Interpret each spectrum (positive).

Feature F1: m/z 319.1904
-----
81.070;0.032
93.070;0.057 = C7H9+
95.086;0.057 = C7H11+
97.101;0.040
107.086;0.039
109.101;0.041 = C8H13+
112.076;0.033
125.096;0.065 = C8H13O+
137.096;0.050 = C9H13O+
149.096;0.119 = C10H13O+
155.107;0.039
165.091;1.000 = C10H13O2+
166.094;0.106
175.112;0.033
177.091;0.096 = C11H13O2+
189.091;0.065 = C12H13O2+
191.107;0.038
203.107;0.229 = C13H15O2+
205.050;0.103 = C11H9O4+
205.123;0.046 = C13H17O2+
206.053;0.037
255.174;0.037
273.149;0.046 = C17H21O3+
283.169;0.195 = C19H23O2+
284.173;0.044
301.180;0.222 = C19H25O3+
302.184;0.055
319.190;0.075 = precursor
-----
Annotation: Ion formula C19H27O4+; adduct and structure open. tR 4.3 min.

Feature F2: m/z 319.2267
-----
67.055;0.077 = C5H7+
81.070;0.133 = C6H9+
93.070;0.151 = C7H9+
95.086;0.276 = C7H11+
105.070;0.078 = C8H9+
107.086;0.153 = C8H11+
109.101;0.193 = C8H13+
119.086;0.125 = C9H11+
120.081;0.158
121.101;0.100 = C9H13+
125.097;0.102 = C8H13O+
133.101;0.114 = C10H13+
137.097;0.165 = C9H13O+
145.101;0.111 = C11H13+
149.096;0.145 = C10H13O+
155.107;0.305 = C9H15O2+
163.112;0.099 = C11H15O+
165.091;1.000 = C10H13O2+
166.087;0.084
166.095;0.121
173.117;0.108 = C9H17O3+
175.112;0.080 = C12H15O+
177.091;0.114 = C11H13O2+
189.091;0.085 = C12H13O2+
203.107;0.240 = C13H15O2+
283.169;0.188
301.180;0.184
301.216;0.189 = C20H29O2+
-----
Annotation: Level 4: C20H31O3+. tR 4.3 min.

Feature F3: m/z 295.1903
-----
67.055;0.111 = C5H7+
69.070;0.054 = C5H9+
71.086;0.057 = C5H11+
81.070;0.177 = C6H9+
83.086;0.061 = C6H11+
93.070;0.081 = C7H9+
95.086;0.146 = C7H11+
99.080;0.053 = C6H11O+
107.086;0.104 = C8H11+
109.101;0.101 = C8H13+
111.044;0.141 = C6H7O2+
121.101;0.115 = C9H13+
125.096;0.067 = C8H13O+
133.101;0.070 = C10H13+
135.117;0.120 = C10H15+
137.060;1.000 = C8H9O2+
138.063;0.090
147.117;0.085 = C11H15+
151.112;0.054 = C10H15O+
161.096;0.058 = C11H13O+
163.112;0.066 = C11H15O+
203.180;0.078 = C15H23+
231.174;0.117 = C16H23O+
249.185;0.078 = C16H25O2+
277.180;0.342 = C17H25O3+
277.216;0.101
278.183;0.062
295.190;0.074 = precursor
-----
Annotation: Ion formula C17H27O4+; adduct and structure open. May be an in-source fragment. tR 4.4 min.

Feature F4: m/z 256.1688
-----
57.070;0.021
89.060;0.056
95.086;0.026
109.101;0.060 = C8H13+
133.086;0.033
137.097;0.023
139.076;0.027
149.133;0.027
151.148;0.026
167.086;1.000 = C13H11+
167.143;0.022
168.089;0.156
195.138;0.192
196.142;0.084
-----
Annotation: Ion formula C17H22NO+; adduct and structure open. tR 4.2 min.
Ranked candidates for C17H18O [M+NH4]+: 3-methyl-4,4-diphenylbutan-2-one, CC(=O)C(C)C(c1ccccc1)c1ccccc1 (11%); 1,1-diphenylpentan-3-one, CCC(=O)CC(c1ccccc1)c1ccccc1 (9%); something else (80%)

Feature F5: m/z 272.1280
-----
70.065;0.027
72.081;0.021
98.060;0.082 = C5H8NO+ (*C(=O)N1CCCC1)
115.054;0.034 = C9H7+
135.044;0.308 = C8H7O2+
136.048;0.026
143.049;0.055 = C10H7O+
171.044;0.050 = C11H7O2+
173.060;0.046 = C11H9O2+ (*C=CC=Cc1ccc2c(c1)OCO2)
201.055;1.000 = C12H9O3+ (*C(=O)C=CC=Cc1ccc2c(c1)OCO2)
202.058;0.131
272.128;0.887 = precursor
-----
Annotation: Piperyline, C16H17NO3, [M+H]+, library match (level 2). SMILES O=C(C=CC=Cc1ccc2c(c1)OCO2)N1CCCC1 Regioisomers cannot be ruled out by MS2. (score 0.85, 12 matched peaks). tR 4.3 min.

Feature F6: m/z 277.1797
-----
67.055;0.064 = C5H7+
69.070;0.035
79.054;0.033
81.070;0.146 = C6H9+
93.070;0.055 = C7H9+
95.086;0.083 = C7H11+
107.086;0.058 = C8H11+
109.065;0.054 = C7H9O+
109.101;0.051 = C8H13+
111.044;0.123 = C6H7O2+
119.086;0.029
121.101;0.076 = C9H13+
125.060;0.030
133.101;0.040
135.117;0.084 = C10H15+
137.060;1.000 = C8H9O2+
138.063;0.094
147.117;0.064 = C11H15+
149.096;0.042 = C10H13O+
149.133;0.032
161.096;0.045 = C11H13O+
161.133;0.031
163.112;0.033
175.112;0.044 = C12H15O+
203.180;0.056 = C15H23+
231.174;0.070 = C16H23O+
249.185;0.046 = C16H25O2+
277.180;0.079 = precursor
-----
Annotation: Ion formula C17H25O3+; adduct and structure open. May be an in-source fragment. tR 4.4 min.

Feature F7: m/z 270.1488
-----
135.044;0.044 = C8H7O2+
167.086;1.000 = C13H11+
168.089;0.145
201.055;0.165
-----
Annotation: Ion formula C17H20NO2+; adduct and structure open. tR 4.4 min.
Ranked candidates for C17H16O2 [M+NH4]+: benzhydryl 2-methylprop-2-enoate, C=C(C)C(=O)OC(c1ccccc1)c1ccccc1 (17%); benzhydryl cyclopropanecarboxylate, O=C(OC(c1ccccc1)c1ccccc1)C1CC1 (5%); (4-phenylphenyl)methyl 2-methylprop-2-enoate, C=C(C)C(=O)OCc1ccc(-c2ccccc2)cc1 (5%); benzhydryl (Z)-but-2-enoate, CC=CC(=O)OC(c1ccccc1)c1ccccc1 (5%); (4-phenylphenyl)methyl but-2-enoate, CC=CC(=O)OCc1ccc(-c2ccccc2)cc1 (4%); something else (64%)

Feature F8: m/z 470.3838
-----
81.070;0.154 = C6H9+
93.070;0.113 = C7H9+
95.086;0.146 = C7H11+
105.070;0.098 = C8H9+
107.086;0.140 = C8H11+
109.101;0.265 = C8H13+
119.086;0.091 = C9H11+
121.101;0.088 = C9H13+
127.112;0.085 = C8H15O+
133.101;0.096 = C10H13+
145.101;0.238 = C11H13+
147.117;0.110 = C11H15+
159.117;0.191 = C12H15+
161.132;0.096 = C12H17+
173.133;0.111 = C13H17+
199.149;0.075 = C15H19+
213.164;0.137 = C16H21+
227.179;0.087 = C17H23+
253.195;0.149 = C19H25+
255.211;0.126 = C19H27+
281.227;0.074
363.305;0.148
381.315;1.000 = C27H41O+
382.319;0.333
399.326;0.656 = C27H43O2+
400.329;0.250
417.336;0.382 = C27H45O3+
418.340;0.125
-----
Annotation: Ion C27H52NO5+, likely [M+NH4]+ of C27H48O5; structure open. tR 4.3 min.
Ranked candidates for C27H48O5 [M+NH4]+: 5beta-Bufol, CC(CCCC(C)(O)CO)C1CCC2C3C(O)CC4CC(O)CCC4(C)C3CC(O)C12C (14%); 5b-Cholestane-3a,7a,12a,24,25-pentol, CC(CCC(O)C(C)(C)O)C1CCC2C3C(O)CC4CC(O)CCC4(C)C3CC(O)C12C (8%); 5b-Cholestane-3a,7a,12a,23R,25-pentol, CC(CC(O)CC(C)(C)O)C1CCC2C3C(O)CC4CC(O)CCC4(C)C3CC(O)C12C (5%); 5beta-cholestane-3alpha,7alpha,12alpha,24,26-pentol, CC(CO)C(O)CCC(C)C1CCC2C3C(O)CC4CC(O)CCC4(C)C3CC(O)C12C (4%); something else (69%)

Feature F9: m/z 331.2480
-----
55.055;0.149 = C4H7+
67.055;0.115 = C5H7+
69.070;0.089 = C5H9+
79.054;0.070 = C6H7+
81.070;0.119 = C6H9+
83.086;0.182 = C6H11+
93.070;0.092 = C7H9+
95.086;0.084 = C7H11+
97.101;0.690 = C7H13+
107.086;0.220 = C8H11+
109.101;0.084 = C8H13+
112.076;0.178
121.101;0.112 = C9H13+
125.096;1.000 = C8H13O+
126.100;0.077
135.081;0.093 = C9H11O+
135.117;0.071 = C10H15+
137.060;0.163 = C8H9O2+
143.107;0.141 = C8H15O2+
149.060;0.147 = C9H9O2+
153.091;0.151 = C9H13O2+
171.102;0.486 = C9H15O3+
189.113;0.915 = C9H17O4+
190.116;0.110
199.039;0.085
277.180;0.203
277.216;0.191 = C18H29O2+
278.183;0.115
-----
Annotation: Ion C18H35O5+, likely [M+H]+ of C18H34O5; structure open. tR 4.4 min.

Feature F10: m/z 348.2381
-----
55.055;0.089 = C4H7+
67.055;0.077 = C5H7+
69.034;0.053 = C4H5O+
79.054;0.040
81.070;0.065 = C6H9+
83.086;0.134 = C6H11+
93.070;0.045 = C7H9+
97.101;0.499 = C7H13+
98.105;0.033
107.086;0.118 = C8H11+
109.101;0.060 = C8H13+
111.081;0.033
113.060;0.176 = C6H9O2+
125.096;0.781 = C8H13O+
126.100;0.068
135.081;0.058 = C9H11O+
143.107;0.159 = C8H15O2+
153.091;0.077 = C9H13O2+
155.107;0.053 = C9H15O2+
165.055;0.037
171.102;0.494 = C9H15O3+
172.105;0.036
173.117;0.046 = C9H17O3+
189.112;1.000 = C9H17O4+
190.116;0.103
195.139;0.037
277.216;0.067
313.201;0.173 = C17H29O5+
-----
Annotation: Ion C17H34NO6+, likely [M+NH4]+ of C17H30O6; structure open. tR 4.4 min.

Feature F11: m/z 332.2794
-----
67.055;0.225 = C5H7+
69.070;0.270 = C5H9+
81.070;0.191 = C6H9+
83.086;0.100 = C6H11+
84.081;0.057
86.097;0.583
93.070;0.056 = C7H9+
95.086;0.236 = C7H11+
109.101;0.534 = C8H13+
110.105;0.052
112.076;0.631
119.086;0.115 = C9H11+
121.101;0.074 = C9H13+
123.117;0.054 = C9H15+
131.049;0.117
133.101;0.055 = C10H13+
135.117;0.063 = C10H15+
137.096;0.072 = C9H13O+
137.133;0.062 = C10H17+
155.107;0.833 = C9H15O2+
156.110;0.101
161.060;0.092
161.132;0.198 = C12H17+
173.117;1.000 = C9H17O3+
174.121;0.091
179.143;0.158 = C12H19O+
187.076;0.122
279.232;0.143 = C18H31O2+
-----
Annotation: Ion formula C18H38NO4+; adduct and structure open. tR 4.4 min.

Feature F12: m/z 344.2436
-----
67.055;0.188 = C5H7+
81.034;0.146 = C5H5O+
81.070;0.270 = C6H9+
83.086;0.157 = C6H11+
89.060;0.280
93.070;0.245 = C7H9+
95.086;0.338 = C7H11+
107.086;0.224 = C8H11+
109.101;0.196 = C8H13+
121.101;0.381 = C9H13+
123.081;0.283 = C8H11O+
125.096;0.145 = C8H13O+
131.086;0.143 = C10H11+
133.086;0.148
133.102;0.158 = C10H13+
135.117;0.188 = C10H15+
147.117;0.150 = C11H15+
175.112;0.197 = C12H15O+
193.123;0.266
211.133;0.185 = C12H19O3+
240.232;0.215 = C15H30NO+
255.174;0.201 = C18H23O+
263.201;0.331 = C17H27O2+
273.185;0.692 = C18H25O2+
274.189;0.159
291.195;1.000 = C18H27O3+
292.199;0.177
309.206;0.419 = C18H29O4+
-----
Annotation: Ion formula C18H34NO5+; adduct and structure open. tR 4.4 min.

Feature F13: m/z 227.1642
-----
67.055;0.177 = C5H7+
69.070;0.040 = C5H9+
71.049;1.000 = C4H7O+
72.053;0.039
79.054;0.057 = C6H7+
81.070;0.307 = C6H9+
83.086;0.068 = C6H11+
85.065;0.038
90.977;0.037
91.054;0.036
93.070;0.148 = C7H9+
95.086;0.251 = C7H11+
97.065;0.046 = C6H9O+
97.101;0.040
107.086;0.062 = C8H11+
109.101;0.099 = C8H13+
111.081;0.033
117.070;0.044 = C9H9+
121.101;0.032
131.086;0.043 = C10H11+
133.102;0.085 = C10H13+
135.117;0.143 = C10H15+
149.133;0.082 = C11H17+
159.117;0.095 = C12H15+
175.148;0.084
177.128;0.036
193.159;0.032
209.154;0.037
-----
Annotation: Ion formula C13H23O3+; adduct and structure open. tR 4.3 min.

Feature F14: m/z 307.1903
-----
57.070;0.194 = C4H9+
67.055;0.289 = C5H7+
71.086;0.151 = C5H11+
79.054;0.179 = C6H7+
81.070;0.223 = C6H9+
85.065;0.190 = C5H9O+
93.070;0.287 = C7H9+
95.086;0.225 = C7H11+
99.080;0.159 = C6H11O+
107.086;0.345 = C8H11+
109.101;0.174 = C8H13+
121.101;0.157 = C9H13+
123.081;0.151 = C8H11O+
125.096;0.294 = C8H13O+
135.081;0.154 = C9H11O+
149.096;0.238 = C10H13O+
153.091;0.171 = C9H13O2+
163.075;0.487 = C10H11O2+
163.112;0.240 = C11H15O+
171.102;0.188 = C9H15O3+
175.112;0.173 = C12H15O+
205.123;0.649 = C13H17O2+
271.170;0.139 = C18H23O2+
273.185;0.207
289.180;1.000 = C18H25O3+
290.185;0.223
291.196;0.374
307.189;0.350 = precursor
-----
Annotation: Ion formula C18H27O4+; adduct and structure open. tR 4.4 min.

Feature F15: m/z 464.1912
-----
89.060;0.193 = C4H9O2+
105.034;0.119 = C7H5O+
149.024;0.481 = C8H5O3+
149.060;1.000 = C9H9O2+
150.027;0.037
150.063;0.115
193.087;0.193 = C11H13O3+
-----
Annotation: Ion C23H30NO9+, likely [M+NH4]+ of C23H26O9; structure open. tR 4.3 min.
Ranked candidates for C23H26O9 [M+NH4]+: O=C(OCCOCCOC(=O)c1ccccc1C(=O)OCCOCCO)c1ccccc1 (in silico) (23%); something else (77%)

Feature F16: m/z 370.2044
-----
67.055;0.151 = C5H7+
69.070;0.114 = C5H9+
79.054;0.096 = C6H7+
81.070;0.227 = C6H9+
86.006;0.097 = C3H4NS+
88.039;0.079 = C3H6NO2+
91.054;0.081 = C7H7+
93.070;0.150 = C7H9+
95.086;0.179 = C7H11+
105.070;0.140 = C8H9+
107.086;0.117 = C8H11+
109.101;0.135 = C8H13+
116.071;0.326 = C5H10NO2+
119.086;0.172 = C9H11+
121.102;0.100 = C9H13+
123.117;0.076 = C9H15+
125.096;0.072 = C8H13O+
132.012;0.903 = C4H6NO2S+
133.102;0.120 = C10H13+
147.117;0.081 = C11H15+
161.132;0.073 = C12H17+
189.164;0.134 = C14H21+
264.178;0.178 = C16H26NS+
310.184;0.465 = C17H28NO2S+
311.187;0.128
324.199;0.364 = C18H30NO2S+
325.202;0.083
370.205;1.000 = precursor
-----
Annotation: Ion C19H32NO4S+, likely [M+H]+ of C19H31NO4S; structure open. tR 4.3 min.

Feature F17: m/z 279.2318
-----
57.070;0.066 = C4H9+
67.055;0.634 = C5H7+
69.070;0.188 = C5H9+
71.086;0.084 = C5H11+
79.054;0.079 = C6H7+
81.070;1.000 = C6H9+
82.073;0.067
83.086;0.123 = C6H11+
85.101;0.077 = C6H13+
93.070;0.156 = C7H9+
95.086;0.960 = C7H11+
97.101;0.086 = C7H13+
105.070;0.069 = C8H9+
107.086;0.146 = C8H11+
109.101;0.439 = C8H13+
121.101;0.159 = C9H13+
123.117;0.259 = C9H15+
131.086;0.097 = C10H11+
133.101;0.117 = C10H13+
135.117;0.143 = C10H15+
137.133;0.136 = C10H17+
147.117;0.098 = C11H15+
149.133;0.081 = C11H17+
151.148;0.074 = C11H19+
159.117;0.069
161.133;0.068 = C12H17+
173.133;0.072
279.232;0.336 = precursor
-----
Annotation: Ion formula C18H31O2+; adduct and structure open. tR 4.4 min.

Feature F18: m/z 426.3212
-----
81.070;0.035 = C6H9+
95.085;0.033 = C7H11+
107.086;0.043 = C8H11+
119.086;0.034 = C9H11+
121.101;0.025 = C9H13+
133.101;0.032 = C10H13+
145.101;0.049 = C11H13+
147.117;0.051 = C11H15+
159.117;0.061 = C12H15+
161.133;0.034 = C12H17+
185.133;0.026 = C14H17+
199.149;0.047 = C15H19+
209.133;0.035 = C16H17+
213.164;0.077 = C16H21+
218.081;0.053
227.143;0.041 = C16H19O+
227.180;0.036 = C17H23+
228.196;0.066
241.195;0.025
245.154;0.071
247.169;0.027
303.170;0.035
319.242;0.052
337.253;0.076 = C24H33O+
355.263;1.000 = C24H35O2+
356.267;0.289
373.274;0.320 = C24H37O3+
374.277;0.097
-----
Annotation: [M+NH4]+, C24H40O5, CC(CCC(=O)O)C1CCC2C3C(O)CC4CC(O)CCC4(C)C3CC(O)C12C, cholic acid [level 2] A positional isomer or stereoisomer could give the same spectrum. tR 4.3 min.

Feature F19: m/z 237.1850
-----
59.050;0.391 = C3H7O+
71.049;0.431 = C4H7O+
81.070;0.338 = C6H9+
89.060;0.562
95.086;0.236 = C7H11+
99.081;0.154 = C6H11O+
105.034;0.833 = C7H5O+
105.070;0.155 = C8H9+
107.086;0.392 = C8H11+
109.065;0.193 = C7H9O+
109.101;0.340 = C8H13+
119.086;0.153 = C9H11+
121.102;0.139 = C9H13+
123.081;0.191 = C8H11O+
125.097;0.216 = C8H13O+
127.112;0.945 = C8H15O+
133.086;0.170
133.101;0.554 = C10H13+
143.107;0.259 = C8H15O2+
145.102;0.265
151.112;1.000 = C10H15O+
155.107;0.337 = C9H15O2+
163.075;0.853
172.978;0.135
205.123;0.217
210.149;0.140
220.146;0.180
237.185;0.248 = precursor
-----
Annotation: Ion C15H25O2+, likely [M+H]+ of C15H24O2; structure open. tR 4.4 min.

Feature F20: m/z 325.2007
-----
57.070;0.157 = C4H9+
59.050;1.000 = C3H7O+
71.086;0.240 = C5H11+
81.070;0.216 = C6H9+
83.086;0.127 = C6H11+
93.070;0.209 = C7H9+
95.086;0.293 = C7H11+
98.984;0.145
99.081;0.208 = C6H11O+
107.086;0.197 = C8H11+
109.101;0.182 = C8H13+
121.101;0.173 = C9H13+
123.081;0.173 = C8H11O+
133.102;0.115 = C10H13+
145.101;0.116 = C11H13+
147.117;0.152 = C11H15+
151.112;0.159 = C10H15O+
165.091;0.138 = C10H13O2+
173.154;0.142 = C10H21O2+
191.107;0.567 = C12H15O2+
245.190;0.135 = C17H25O+
261.185;0.147 = C17H25O2+
263.201;0.203 = C17H27O2+
273.185;0.259
289.180;0.288 = C18H25O3+
291.196;0.343
307.190;0.137 = C18H27O4+
309.206;0.233
-----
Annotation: Ion formula C18H29O5+; adduct and structure open. tR 4.5 min.

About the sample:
Organism: Homo sapiens
Acquired on: Q Exactive
Study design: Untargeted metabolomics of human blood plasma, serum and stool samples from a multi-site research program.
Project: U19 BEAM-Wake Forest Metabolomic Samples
